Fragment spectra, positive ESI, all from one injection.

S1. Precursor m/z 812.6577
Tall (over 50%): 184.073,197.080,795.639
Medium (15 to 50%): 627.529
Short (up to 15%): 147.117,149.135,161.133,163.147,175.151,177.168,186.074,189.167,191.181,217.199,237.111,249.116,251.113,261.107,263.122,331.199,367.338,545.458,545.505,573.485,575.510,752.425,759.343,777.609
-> The ion is best explained as C47H91NO7P+. Retention 9.5 min.
Fragment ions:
m/z 545.505 C33H70O3P+
m/z 545.458 C35H61O4+
m/z 367.338 C27H43+
m/z 237.111 C13H17O4+
m/z 184.073 C5H15NO4P+
m/z 161.133 C12H17+
m/z 147.117 C11H15+

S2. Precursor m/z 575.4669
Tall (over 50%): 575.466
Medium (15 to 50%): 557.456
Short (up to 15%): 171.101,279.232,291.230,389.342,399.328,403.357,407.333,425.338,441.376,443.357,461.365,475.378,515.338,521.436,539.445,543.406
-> Composition C36H63O5+; not identified further. This ion alone may not settle the call. Retention 2.6 min.
Fragment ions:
m/z 575.466 precursor
m/z 557.456 C36H61O4+ (loss of H2O)
m/z 539.445 C36H59O3+ (loss of 2 H2O)
m/z 521.436 C36H57O2+ (loss of 3 H2O)
m/z 475.378 C30H51O4+ (loss of C6H12O)
m/z 461.365 C29H49O4+ (loss of C7H14O)
m/z 403.357 C27H47O2+ (loss of C9H16O3)
m/z 389.342 C26H45O2+ (loss of C10H18O3)
m/z 279.232 C18H31O2+

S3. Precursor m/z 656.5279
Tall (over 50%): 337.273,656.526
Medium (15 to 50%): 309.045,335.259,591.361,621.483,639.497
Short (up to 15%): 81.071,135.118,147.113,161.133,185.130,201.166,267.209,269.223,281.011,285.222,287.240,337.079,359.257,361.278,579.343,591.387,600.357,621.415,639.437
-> Lipid: DG 38:7 (C41H66O5, [M+NH4]+). Retention 6.8 min.
Fragment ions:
m/z 656.526 precursor
m/z 639.497 C41H67O5+ (loss of NH3)
m/z 359.257 C23H35O3+
m/z 337.273 C21H37O3+
m/z 335.259 C21H35O3+
m/z 285.222 C20H29O+
m/z 161.133 C12H17+

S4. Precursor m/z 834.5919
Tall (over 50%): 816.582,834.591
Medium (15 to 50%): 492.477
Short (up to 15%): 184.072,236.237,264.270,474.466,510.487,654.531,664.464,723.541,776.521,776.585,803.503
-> Ion C44H84NO13+, likely [M+H]+ of C44H83NO13; structure open. Class: Sphingolipids. Retention 5.2 min.
Fragment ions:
m/z 834.591 precursor
m/z 816.582 C44H82NO12+ (loss of H2O)
m/z 776.585 C42H82NO11+ (loss of C2H2O2)
m/z 776.521 C40H74NO13+ (loss of C4H10)
m/z 723.541 C42H75O9+ (loss of C2H9NO4)
m/z 510.487 C32H64NO3+
m/z 492.477 C32H62NO2+
m/z 474.466 C32H60NO+
m/z 264.270 C18H34N+
m/z 236.237 C16H30N+

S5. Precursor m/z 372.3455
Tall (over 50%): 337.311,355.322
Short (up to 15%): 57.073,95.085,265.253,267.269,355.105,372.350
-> Ion C22H46NO3+, likely [M+NH4]+ of C22H42O3; structure open. Retention 4.6 min.
Fragment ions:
m/z 372.350 precursor
m/z 355.322 C22H43O3+ (loss of NH3)
m/z 337.311 C22H41O2+ (loss of H2O + NH3)
m/z 267.269 C18H35O+ (loss of C4H11NO2)

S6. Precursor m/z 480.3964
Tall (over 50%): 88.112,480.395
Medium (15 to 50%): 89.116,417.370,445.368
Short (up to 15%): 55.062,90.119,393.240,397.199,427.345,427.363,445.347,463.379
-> Not annotated. Retention 2.9 min.

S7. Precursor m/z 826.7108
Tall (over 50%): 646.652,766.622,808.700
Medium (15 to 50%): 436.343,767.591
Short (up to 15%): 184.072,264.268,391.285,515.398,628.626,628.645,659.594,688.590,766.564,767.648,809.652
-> Lipid HexCer 43:1;O2 (C49H95NO8, [M+H]+); chains and positions are not fixed. Retention 8.6 min.
Fragment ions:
m/z 808.700 C49H94NO7+ (loss of H2O)
m/z 646.652 C43H84NO2+ (loss of C6H12O6)
m/z 436.343 C26H46NO4+
m/z 391.285 C24H39O4+
m/z 264.268 C18H34N+

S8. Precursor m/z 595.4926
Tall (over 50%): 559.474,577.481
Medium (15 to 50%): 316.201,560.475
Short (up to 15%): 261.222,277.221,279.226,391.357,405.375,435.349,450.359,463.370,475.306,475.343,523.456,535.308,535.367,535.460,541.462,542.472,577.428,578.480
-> Composition C36H67O6+; not identified further. This ion alone may not settle the call. Retention 2.2 min.
Fragment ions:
m/z 577.481 C36H65O5+ (loss of H2O)
m/z 559.474 C36H63O4+ (loss of 2 H2O)
m/z 541.462 C36H61O3+ (loss of 3 H2O)
m/z 435.349 C27H47O4+ (loss of C9H20O2)
m/z 405.375 C27H49O2+ (loss of C9H18O4)
m/z 391.357 C26H47O2+

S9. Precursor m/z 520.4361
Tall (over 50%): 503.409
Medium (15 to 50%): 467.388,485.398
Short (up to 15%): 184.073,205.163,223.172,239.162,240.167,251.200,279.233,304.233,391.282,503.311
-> Ion C32H58NO4+; neutral C32H54O4, RDBE 6; structure open. Retention 2.7 min.
Fragment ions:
m/z 503.409 C32H55O4+ (loss of NH3)
m/z 485.398 C32H53O3+ (loss of H2O + NH3)
m/z 467.388 C32H51O2+ (loss of 2 H2O + NH3)
m/z 279.233 C18H31O2+
m/z 251.200 C16H27O2+

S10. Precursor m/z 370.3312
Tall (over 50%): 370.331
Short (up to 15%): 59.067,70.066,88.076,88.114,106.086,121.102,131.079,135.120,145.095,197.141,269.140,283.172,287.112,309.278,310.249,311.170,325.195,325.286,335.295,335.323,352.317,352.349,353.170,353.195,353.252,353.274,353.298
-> Composition C22H44NO3+; not identified further. Retention 2.4 min.
Fragment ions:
m/z 370.331 precursor
m/z 335.295 C22H39O2+ (loss of H2O + NH3)
m/z 309.278 C20H37O2+ (loss of C2H7NO)
m/z 121.102 C9H13+
m/z 106.086 C4H12NO2+
m/z 88.076 C4H10NO+
m/z 70.066 C4H8N+

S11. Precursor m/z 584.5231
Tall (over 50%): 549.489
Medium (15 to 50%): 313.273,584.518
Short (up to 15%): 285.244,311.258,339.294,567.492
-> diacylglycerol; DG 32:1; C35H66O5; [M+NH4]+. Retention 7.5 min.
Fragment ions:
m/z 549.489 C35H65O4+ (loss of H2O + NH3)
m/z 313.273 C19H37O3+
m/z 311.258 C19H35O3+
m/z 285.244 C17H33O3+

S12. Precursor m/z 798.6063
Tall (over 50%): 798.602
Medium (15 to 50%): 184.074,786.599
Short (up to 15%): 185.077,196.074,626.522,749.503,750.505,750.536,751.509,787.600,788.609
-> Ion C45H85NO8P+, likely [M+H]+ of C45H84NO8P; structure open. Retention 6.8 min.
Fragment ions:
m/z 798.602 precursor
m/z 196.074 C6H15NO4P+
m/z 184.074 C5H15NO4P+

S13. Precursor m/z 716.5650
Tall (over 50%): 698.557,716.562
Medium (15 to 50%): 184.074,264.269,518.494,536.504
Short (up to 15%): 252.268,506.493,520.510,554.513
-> C40H78NO9+ fits the precursor and fragments; [M+H]+ of C40H77NO9. Structure not assigned. Retention 5.9 min.
Fragment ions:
m/z 716.562 precursor
m/z 698.557 C40H76NO8+ (loss of H2O)
m/z 554.513 C34H68NO4+ (loss of C6H10O5)
m/z 536.504 C34H66NO3+ (loss of C6H12O6)
m/z 520.510 C34H66NO2+ (loss of C6H12O7)
m/z 518.494 C34H64NO2+ (loss of C6H14O7)
m/z 506.493 C33H64NO2+
m/z 264.269 C18H34N+
m/z 184.074 C9H12O4+•

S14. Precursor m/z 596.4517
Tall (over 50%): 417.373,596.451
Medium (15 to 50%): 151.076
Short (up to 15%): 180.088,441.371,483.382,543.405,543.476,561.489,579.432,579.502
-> Ion C34H62NO7+, likely [M+NH4]+ of C34H58O7; structure open. Class: Prenol lipids. Retention 4.6 min.
Fragment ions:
m/z 596.451 precursor
m/z 543.405 C34H55O5+ (loss of 2 H2O + NH3)
m/z 417.373 C28H49O2+ (loss of C6H13NO5)
m/z 151.076 C9H11O2+
Structure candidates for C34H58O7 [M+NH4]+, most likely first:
Cc1c(OC2OC(CO)C(O)C(O)C2O)cc2c(c1C)OC(C)(CCCC(C)CCCC(C)CCCC(C)C)CC2 (in silico), p=0.08
Cc1c(C)c2c(c(C3OC(CO)C(O)C(O)C3O)c1O)CCC(C)(CCCC(C)CCCC(C)CCCC(C)C)O2, p=0.05
something else, p=0.87

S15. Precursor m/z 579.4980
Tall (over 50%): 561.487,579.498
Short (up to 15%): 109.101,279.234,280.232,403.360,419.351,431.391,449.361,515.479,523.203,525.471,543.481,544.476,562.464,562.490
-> C36H67O5+ fits the precursor and fragments; [M+H]+ of C36H66O5. Structure not assigned. Retention 3.8 min.
Fragment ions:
m/z 579.498 precursor
m/z 561.487 C36H65O4+ (loss of H2O)
m/z 543.481 C36H63O3+ (loss of 2 H2O)
m/z 449.361 C28H49O4+ (loss of C8H18O)
m/z 279.234 C18H31O2+

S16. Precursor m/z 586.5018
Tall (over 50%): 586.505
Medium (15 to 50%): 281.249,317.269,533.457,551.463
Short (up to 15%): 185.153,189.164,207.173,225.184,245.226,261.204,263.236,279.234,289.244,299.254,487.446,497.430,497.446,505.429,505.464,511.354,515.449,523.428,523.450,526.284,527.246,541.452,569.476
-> Ion C34H68NO6+, likely [M+NH4]+ of C34H64O6; structure open. Retention 2.0 min.
Fragment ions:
m/z 586.505 precursor
m/z 569.476 C34H65O6+ (loss of NH3)
m/z 533.457 C34H61O4+ (loss of 2 H2O + NH3)
m/z 515.449 C34H59O3+ (loss of H9NO3)
m/z 505.464 C33H61O3+ (loss of CH7NO3)
m/z 505.429 C32H57O4+ (loss of C2H11NO2)
m/z 317.269 C18H37O4+
m/z 281.249 C18H33O2+
m/z 279.234 C18H31O2+
m/z 263.236 C18H31O+
m/z 245.226 C18H29+
m/z 225.184 C14H25O2+
m/z 189.164 C14H21+
m/z 185.153 C11H21O2+

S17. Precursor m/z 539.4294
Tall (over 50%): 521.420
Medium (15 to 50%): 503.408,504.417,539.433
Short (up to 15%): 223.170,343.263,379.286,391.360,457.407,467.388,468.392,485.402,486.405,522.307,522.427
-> Ion formula probably C32H59O6+. Retention 1.6 min.
Fragment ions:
m/z 539.433 precursor
m/z 522.427 C32H58O5+•
m/z 521.420 C32H57O5+ (loss of H2O)
m/z 504.417 C32H56O4+•
m/z 503.408 C32H55O4+ (loss of 2 H2O)
m/z 485.402 C32H53O3+ (loss of 3 H2O)
m/z 467.388 C32H51O2+ (loss of H8O4)
m/z 391.360 C26H47O2+ (loss of C6H12O4)
m/z 379.286 C23H39O4+ (loss of C9H20O2)
m/z 223.170 C14H23O2+

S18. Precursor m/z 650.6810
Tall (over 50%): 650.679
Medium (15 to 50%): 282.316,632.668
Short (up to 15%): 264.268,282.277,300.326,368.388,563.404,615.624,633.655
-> Ion C43H88NO2+, likely [M+H]+ of C43H87NO2; structure open. Class: Sphingolipids. Retention 9.4 min.
Fragment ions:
m/z 650.679 precursor
m/z 633.655 C43H85O2+ (loss of NH3)
m/z 632.668 C43H86NO+ (loss of H2O)
m/z 368.388 C24H50NO+
m/z 300.326 C19H42NO+
m/z 282.316 C19H40N+
m/z 264.268 C18H34N+
Structure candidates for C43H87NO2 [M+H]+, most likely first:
CCCCCCCCCCCCCCCCCCCCCCCC(=O)NC(CC)C(O)CCCCCCCCCCCCCCC (in silico), p=0.08
CCCCCCCCCCCCCCCCCCCCCCCC(=O)NC(C)C(O)CCCCCCCCCCCCCCCC (in silico), p=0.07
something else, p=0.85

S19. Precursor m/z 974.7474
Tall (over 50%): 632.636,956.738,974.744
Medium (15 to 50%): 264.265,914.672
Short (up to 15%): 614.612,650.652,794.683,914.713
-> Level 4: C54H103NO13 | [M+H]+. Retention 8.1 min.
Fragment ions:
m/z 974.744 precursor
m/z 956.738 C54H102NO12+ (loss of H2O)
m/z 914.672 C51H94O13+•
m/z 794.683 C48H92NO7+ (loss of C6H12O6)
m/z 632.636 C42H82NO2+
m/z 614.612 C38H80NO4+

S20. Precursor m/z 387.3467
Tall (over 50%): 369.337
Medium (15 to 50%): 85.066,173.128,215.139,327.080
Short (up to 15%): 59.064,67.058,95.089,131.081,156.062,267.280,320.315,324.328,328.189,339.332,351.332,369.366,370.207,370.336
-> Ion C23H47O4+, likely [M+H]+ of C23H46O4; structure open. Class: Fatty Acyls. Retention 3.9 min.
Fragment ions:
m/z 369.337 C23H45O3+ (loss of H2O)
m/z 85.066 C5H9O+
Structure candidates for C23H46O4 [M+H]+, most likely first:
[3-hydroxy-2-(hydroxymethyl)-2-methylpropyl] octadecanoate, CCCCCCCCCCCCCCCCCC(=O)OCC(C)(CO)CO, p=0.34
something else, p=0.66

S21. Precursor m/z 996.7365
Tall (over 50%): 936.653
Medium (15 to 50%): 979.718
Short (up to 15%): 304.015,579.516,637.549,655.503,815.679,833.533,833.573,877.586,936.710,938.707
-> Lipid Hex2Cer 42:1;O2 (C54H103NO13, [M+Na]+); chains and positions are not fixed. This ion alone may not settle the call. Retention 8.1 min.

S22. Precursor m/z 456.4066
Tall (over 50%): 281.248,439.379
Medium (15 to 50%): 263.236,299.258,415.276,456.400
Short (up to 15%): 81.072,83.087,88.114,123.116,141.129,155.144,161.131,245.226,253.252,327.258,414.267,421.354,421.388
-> Ion C27H54NO4+, likely [M+NH4]+ of C27H50O4; structure open. Retention 4.1 min.
Fragment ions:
m/z 456.400 precursor
m/z 439.379 C27H51O4+ (loss of NH3)
m/z 299.258 C18H35O3+ (loss of C9H19NO)
m/z 281.248 C18H33O2+ (loss of C9H21NO2)
m/z 245.226 C18H29+
m/z 155.144 C10H19O+
m/z 141.129 C9H17O+

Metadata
Species: Homo sapiens
Sample metadata: clinical group: scleroderma, high risk, normal pulmonary pressures; material: plasma; method: reversed-phase LC-MS, positive mode, QTOF; treatment: rest
Study: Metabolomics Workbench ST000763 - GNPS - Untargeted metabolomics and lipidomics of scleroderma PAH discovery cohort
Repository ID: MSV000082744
